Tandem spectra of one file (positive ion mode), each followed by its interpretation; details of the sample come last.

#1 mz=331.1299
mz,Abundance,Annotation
271.107,100.00,C15H15N2O3+ loss of C2H4O2
269.127,52.34,C16H17N2O2+ loss of CH2O3
227.118,20.32,C14H15N2O+ loss of C3H4O4
287.138,17.83,C16H19N2O3+ loss of CO2
270.112,13.81,C16H16NO3+ loss of CH3NO2
210.090,6.12,C14H12NO+ loss of C3H7NO4
253.098,5.99,C15H13N2O2+ loss of C2H6O3
272.114,5.69,
285.123,5.52,C16H17N2O3+ loss of CH2O2
237.205,3.51,
Call: Ion C17H19N2O5+, likely [M+H]+ of C17H18N2O5; structure open. Elutes at 44.0 min.

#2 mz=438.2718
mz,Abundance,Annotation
223.168,100.00,C14H23O2+
241.179,97.36,C14H25O3+ loss of C6H15NO6
155.106,20.14,C9H15O2+
185.117,19.92,C10H17O3+
259.190,17.74,C14H27O4+ loss of C6H13NO5
171.101,17.10,C9H15O3+
141.091,15.56,C8H13O2+
169.122,7.08,C10H17O2+
205.159,6.62,C14H21O+
85.029,6.39,C4H5O2+
Call: Tentative composition C20H40NO9+. Elutes at 44.0 min.

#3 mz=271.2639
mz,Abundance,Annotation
271.262,100.00,C17H35O2+ precursor
57.071,51.76,C4H9+
103.076,44.85,C5H11O2+ loss of C12H24
71.086,32.40,C5H11+
69.071,24.67,C5H9+
83.086,20.23,C6H11+ loss of C11H24O2
117.091,20.07,C6H13O2+ loss of C11H22
97.102,18.01,C7H13+ loss of C10H22O2
85.102,17.98,C6H13+ loss of C11H22O2
229.050,12.09,
Call: Ion C17H35O2+, likely [M+H]+ of C17H34O2; structure open. Likely class: Fatty Acyls. Elutes at 44.0 min.
Possible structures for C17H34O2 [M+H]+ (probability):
- Methyl hexadecanoate, CCCCCCCCCCCCCCCC(=O)OC 37%
- something else 63%

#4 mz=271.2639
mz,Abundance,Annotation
271.262,100.00,C17H35O2+ precursor
57.071,55.27,C4H9+
103.076,48.63,C5H11O2+ loss of C12H24
71.086,39.23,C5H11+
69.071,23.32,C5H9+
117.091,22.39,C6H13O2+ loss of C11H22
254.182,20.37,
83.086,15.82,C6H11+ loss of C11H24O2
97.101,15.41,C7H13+ loss of C10H22O2
85.102,15.03,C6H13+ loss of C11H22O2
Call: Ion C17H35O2+, likely [M+H]+ of C17H34O2; structure open. Elutes at 44.1 min.
Possible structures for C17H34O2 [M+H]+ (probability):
- Methyl hexadecanoate, CCCCCCCCCCCCCCCC(=O)OC 37%
- something else 63%

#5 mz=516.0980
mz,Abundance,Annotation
498.084,100.00,C20H11F3N9O4+ loss of H2O
438.062,64.11,
516.096,59.38,C20H13F3N9O5+ precursor
452.079,36.55,
428.081,27.88,
480.072,10.98,C20H10F2N8O5+•
451.041,8.22,
430.090,7.64,C20H12N7O5+ loss of HF3N2
456.071,7.27,
472.107,7.20,C19H13F3N9O3+ loss of CO2
Call: Formula only (level 4): ion C20H13F3N9O5+; adduct uncertain. Elutes at 44.2 min.

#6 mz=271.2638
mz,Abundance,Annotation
271.262,100.00,C17H35O2+ precursor
57.071,61.52,C4H9+
103.076,41.99,C5H11O2+ loss of C12H24
71.086,32.93,C5H11+
69.071,26.76,C5H9+
83.086,23.16,C6H11+ loss of C11H24O2
117.091,20.06,C6H13O2+ loss of C11H22
254.183,18.85,
85.102,16.93,C6H13+ loss of C11H22O2
95.086,13.77,C7H11+ loss of C10H24O2
Call: Ion C17H35O2+, likely [M+H]+ of C17H34O2; structure open. Elutes at 44.2 min.
Possible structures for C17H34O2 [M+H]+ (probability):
- Methyl hexadecanoate, CCCCCCCCCCCCCCCC(=O)OC 37%
- something else 63%

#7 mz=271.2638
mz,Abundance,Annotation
271.262,100.00,C17H35O2+ precursor
57.071,63.57,C4H9+
103.075,43.55,C5H11O2+ loss of C12H24
71.086,35.38,C5H11+
117.091,26.64,C6H13O2+ loss of C11H22
69.071,21.48,C5H9+
254.183,16.80,
85.102,15.89,C6H13+ loss of C11H22O2
226.188,15.62,
83.086,15.28,C6H11+ loss of C11H24O2
Call: Ion C17H35O2+, likely [M+H]+ of C17H34O2; structure open. Likely class: Fatty Acyls. Elutes at 44.2 min.
Possible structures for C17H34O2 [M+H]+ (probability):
- Methyl hexadecanoate, CCCCCCCCCCCCCCCC(=O)OC 37%
- something else 63%

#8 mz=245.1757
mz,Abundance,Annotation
209.153,100.00,C13H21O2+ loss of 2 H2O
171.101,48.90,C9H15O3+ loss of C4H10O
95.086,41.09,C7H11+ loss of C6H14O4
227.106,31.13,
141.090,24.55,C8H13O2+ loss of C5H12O2
109.101,23.19,C8H13+ loss of C5H12O4
157.085,21.89,C8H13O3+ loss of C5H12O
69.071,21.44,C5H9+ loss of C8H16O4
81.070,18.96,C6H9+ loss of C7H16O4
155.106,18.33,C9H15O2+ loss of C4H10O2
Call: Ion C13H25O4+, likely [M+H]+ of C13H24O4; structure open. Elutes at 44.2 min.

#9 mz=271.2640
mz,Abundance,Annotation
271.262,100.00,C17H35O2+ precursor
57.071,56.88,C4H9+
103.076,36.16,C5H11O2+ loss of C12H24
71.086,26.88,C5H11+
69.071,21.47,C5H9+
83.086,19.32,C6H11+ loss of C11H24O2
117.091,19.31,C6H13O2+ loss of C11H22
254.183,17.40,
85.102,16.50,C6H13+ loss of C11H22O2
95.086,13.64,C7H11+ loss of C10H24O2
Call: Ion C17H35O2+, likely [M+H]+ of C17H34O2; structure open. Likely class: Fatty Acyls. Elutes at 44.3 min.
Possible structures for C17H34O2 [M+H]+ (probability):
- Methyl hexadecanoate, CCCCCCCCCCCCCCCC(=O)OC 37%
- something else 63%

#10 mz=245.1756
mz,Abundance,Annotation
209.153,100.00,C13H21O2+ loss of 2 H2O
171.101,50.34,C9H15O3+ loss of C4H10O
95.086,38.87,C7H11+ loss of C6H14O4
227.106,29.49,
157.085,23.16,C8H13O3+ loss of C5H12O
81.070,21.89,C6H9+ loss of C7H16O4
141.091,19.45,C8H13O2+ loss of C5H12O2
155.106,19.06,C9H15O2+ loss of C4H10O2
67.055,17.15,C5H7+ loss of C8H18O4
109.101,16.85,C8H13+ loss of C5H12O4
Call: Ion C13H25O4+, likely [M+H]+ of C13H24O4; structure open. Elutes at 44.3 min.

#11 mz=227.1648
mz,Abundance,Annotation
209.153,100.00,C13H21O2+ loss of H2O
171.101,45.07,C9H15O3+ loss of C4H8
95.086,34.59,C7H11+ loss of C6H12O3
227.163,26.66,C13H23O3+ precursor
109.101,18.18,C8H13+ loss of C5H10O3
69.071,17.77,C5H9+ loss of C8H14O3
67.055,16.98,C5H7+ loss of C8H16O3
155.106,15.86,C9H15O2+ loss of C4H8O
157.086,15.76,C8H13O3+ loss of C5H10
81.070,15.06,C6H9+ loss of C7H14O3
Call: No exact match. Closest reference: 10-Hydroxydecanoic acid, O=C(O)CCCCCCCCCO ([M+H-H2O]+ 171.1380), shifted by +56.0262 (+C3H4O). That gives C13H23O3+. The link is tentative. Elutes at 44.3 min.

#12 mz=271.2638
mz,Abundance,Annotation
271.262,100.00,C17H35O2+ precursor
57.071,60.21,C4H9+
103.075,48.90,C5H11O2+ loss of C12H24
71.086,32.06,C5H11+
69.071,26.44,C5H9+
85.102,21.85,C6H13+ loss of C11H22O2
83.086,18.29,C6H11+ loss of C11H24O2
117.091,16.91,C6H13O2+ loss of C11H22
97.102,16.48,C7H13+ loss of C10H22O2
254.183,15.14,
Call: Ion C17H35O2+, likely [M+H]+ of C17H34O2; structure open. Likely class: Fatty Acyls. Elutes at 44.3 min.
Possible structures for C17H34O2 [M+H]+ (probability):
- Methyl hexadecanoate, CCCCCCCCCCCCCCCC(=O)OC 37%
- something else 63%

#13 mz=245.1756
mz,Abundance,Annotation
209.153,100.00,C13H21O2+ loss of 2 H2O
171.101,54.20,C9H15O3+ loss of C4H10O
95.086,38.62,C7H11+ loss of C6H14O4
157.086,25.78,C8H13O3+ loss of C5H12O
227.106,25.71,
81.070,23.28,C6H9+ loss of C7H16O4
109.101,23.18,C8H13+ loss of C5H12O4
69.071,22.18,C5H9+ loss of C8H16O4
155.106,21.31,C9H15O2+ loss of C4H10O2
67.055,19.52,C5H7+ loss of C8H18O4
Call: Ion C13H25O4+, likely [M+H]+ of C13H24O4; structure open. Elutes at 44.3 min.

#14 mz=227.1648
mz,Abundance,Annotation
209.153,100.00,C13H21O2+ loss of H2O
171.101,46.22,C9H15O3+ loss of C4H8
95.086,34.18,C7H11+ loss of C6H12O3
227.163,25.05,C13H23O3+ precursor
155.106,21.50,C9H15O2+ loss of C4H8O
157.086,20.92,C8H13O3+ loss of C5H10
69.071,19.04,C5H9+ loss of C8H14O3
141.091,18.86,C8H13O2+ loss of C5H10O
67.055,18.85,C5H7+ loss of C8H16O3
109.101,17.32,C8H13+ loss of C5H10O3
Call: Composition C13H23O3+; not identified further. Elutes at 44.3 min.

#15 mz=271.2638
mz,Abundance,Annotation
271.262,100.00,C17H35O2+ precursor
57.071,59.18,C4H9+
103.075,41.65,C5H11O2+ loss of C12H24
71.086,31.74,C5H11+
69.070,26.90,C5H9+
83.086,21.08,C6H11+ loss of C11H24O2
117.091,15.83,C6H13O2+ loss of C11H22
85.102,13.88,C6H13+ loss of C11H22O2
254.182,10.63,
97.102,10.61,C7H13+ loss of C10H22O2
Call: Ion C17H35O2+, likely [M+H]+ of C17H34O2; structure open. Likely class: Fatty Acyls. Elutes at 44.3 min.
Possible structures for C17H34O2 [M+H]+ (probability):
- Methyl hexadecanoate, CCCCCCCCCCCCCCCC(=O)OC 38%
- something else 62%

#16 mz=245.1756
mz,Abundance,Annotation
209.153,100.00,C13H21O2+ loss of 2 H2O
171.101,54.74,C9H15O3+ loss of C4H10O
95.086,35.55,C7H11+ loss of C6H14O4
155.106,23.05,C9H15O2+ loss of C4H10O2
227.106,22.96,
141.091,22.57,C8H13O2+ loss of C5H12O2
81.071,22.34,C6H9+ loss of C7H16O4
109.101,20.67,C8H13+ loss of C5H12O4
157.086,19.86,C8H13O3+ loss of C5H12O
69.070,16.69,C5H9+ loss of C8H16O4
Call: Ion C13H25O4+, likely [M+H]+ of C13H24O4; structure open. Elutes at 44.3 min.

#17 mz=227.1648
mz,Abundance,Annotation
209.153,100.00,C13H21O2+ loss of H2O
171.101,47.12,C9H15O3+ loss of C4H8
95.086,39.55,C7H11+ loss of C6H12O3
227.163,24.85,C13H23O3+ precursor
141.090,23.44,C8H13O2+ loss of C5H10O
81.071,21.46,C6H9+ loss of C7H14O3
155.106,19.17,C9H15O2+ loss of C4H8O
157.086,17.35,C8H13O3+ loss of C5H10
109.101,16.14,C8H13+ loss of C5H10O3
67.055,15.28,C5H7+ loss of C8H16O3
Call: Level 3: related to the [M+H-2H2O]+ ion of 12-Hydroxy lauric acid, O=C(O)CCCCCCCCCCCO, with +CH2O2 (+46.0055 Da). That gives C13H23O3+. The link is tentative. Elutes at 44.3 min.

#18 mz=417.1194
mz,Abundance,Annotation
217.049,100.00,C12H9O4+
209.044,59.42,C10H9O5+
191.069,28.05,C11H11O3+
149.023,25.10,C8H5O3+
399.107,19.07,C21H19O8+ loss of H2O
181.049,17.16,C9H9O4+
185.044,9.56,C8H9O5+
352.918,4.87,
177.017,4.73,
195.028,4.31,C9H7O5+
Call: Ion C21H21O9+, likely [M+H]+ of C21H20O9; structure open. Elutes at 44.3 min.

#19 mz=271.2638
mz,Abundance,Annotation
271.262,100.00,C17H35O2+ precursor
57.071,51.95,C4H9+
103.076,40.45,C5H11O2+ loss of C12H24
71.086,27.81,C5H11+
69.071,26.12,C5H9+
117.091,21.14,C6H13O2+ loss of C11H22
83.086,18.64,C6H11+ loss of C11H24O2
97.101,18.36,C7H13+ loss of C10H22O2
254.183,10.74,
55.055,10.66,C4H7+
Call: Ion C17H35O2+, likely [M+H]+ of C17H34O2; structure open. Likely class: Fatty Acyls. Elutes at 44.3 min.
Possible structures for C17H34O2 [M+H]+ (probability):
- Methyl hexadecanoate, CCCCCCCCCCCCCCCC(=O)OC 37%
- something else 63%

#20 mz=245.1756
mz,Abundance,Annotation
209.153,100.00,C13H21O2+ loss of 2 H2O
171.101,53.76,C9H15O3+ loss of C4H10O
95.086,40.41,C7H11+ loss of C6H14O4
157.085,24.15,C8H13O3+ loss of C5H12O
141.091,21.66,C8H13O2+ loss of C5H12O2
227.106,21.45,
155.106,19.92,C9H15O2+ loss of C4H10O2
81.070,19.78,C6H9+ loss of C7H16O4
67.055,19.46,C5H7+ loss of C8H18O4
109.101,18.96,C8H13+ loss of C5H12O4
Call: Ion C13H25O4+, likely [M+H]+ of C13H24O4; structure open. Elutes at 44.3 min.

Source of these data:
Organism or sample type: Streptomyces coelicolor
Mass spectrometer: Diones UltiMate 3000
Preparation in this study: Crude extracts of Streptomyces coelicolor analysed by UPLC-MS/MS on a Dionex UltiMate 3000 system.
Dataset: Streptomyces data August 2019
Tags: Streptomyces
